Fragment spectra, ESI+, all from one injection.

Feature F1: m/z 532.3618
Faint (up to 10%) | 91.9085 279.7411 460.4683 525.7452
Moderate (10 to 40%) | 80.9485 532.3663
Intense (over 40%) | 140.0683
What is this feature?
Unassigned. tR 5.8 min.

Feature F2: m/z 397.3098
Faint (up to 10%) | 81.0705 [C6H9+] 97.1016 [C7H13+] 105.0702 [C8H9+] 109.1015 [C8H13+] 121.1014 [C9H13+] 147.1169 [C11H15+] 161.1325 [C12H17+] 173.1326 [C13H17+] 227.1789 [C17H23+] 241.1955 [C18H25+]
Moderate (10 to 40%) | 95.0860 [C7H11+] 107.0860 [C8H11+] 119.0858 [C9H11+] 133.1014 [C10H13+] 145.1012 [C11H13+] 159.1170 [C12H15+] 213.1637 [C16H21+]
Intense (over 40%) | 397.3101 [C27H41O2+ precursor]
Best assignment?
The ion is C27H41O2+. tR 5.8 min.

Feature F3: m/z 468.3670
Faint (up to 10%) | 81.0704 [C6H9+] 107.0858 [C8H11+] 133.1009 [C10H13+] 147.1169 [C11H15+] 159.1171 [C12H15+] 161.1324 [C12H17+] 199.1481 [C15H19+] 201.1642 [C15H21+] 213.1643 [C16H21+] 227.1796 [C17H23+] 241.1951 [C18H25+] 255.2110 [C19H27+] 379.2998 [C27H39O+ (loss of H11NO4)] 416.3243
Moderate (10 to 40%) | 145.1011 [C11H13+] 398.3151 415.3208 [C27H43O3+ (loss of 2 H2O + NH3)]
Intense (over 40%) | 397.3101 [C27H41O2+ (loss of H9NO3)]
Which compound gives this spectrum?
Level 2: trihydroxycholestanoic acid | C27H46O5 | [M+NH4]+ | CC(CCCC(C)C1CCC2C3C(O)CC4CC(O)CCC4(C)C3CC(O)C12C)C(=O)O. tR 5.8 min.

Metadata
Organism: Rattus norvegicus
Acquired on: Q Exactive
Preparation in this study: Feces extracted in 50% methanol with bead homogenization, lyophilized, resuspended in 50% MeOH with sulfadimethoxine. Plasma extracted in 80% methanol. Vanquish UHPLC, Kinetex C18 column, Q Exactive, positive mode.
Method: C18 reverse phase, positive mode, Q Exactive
Treatment: prebiotic diet (GOS and polydextrose)
Strain: Sprague Dawley
Material: feces
Latitude and longitude as deposited: 42.06 N, 87.67 W
Sleep: ad libitum
Time: time point 4
Extract: methanol-water methanol-water (1:1)
Data set: ONR Primary - Stool and Plasma
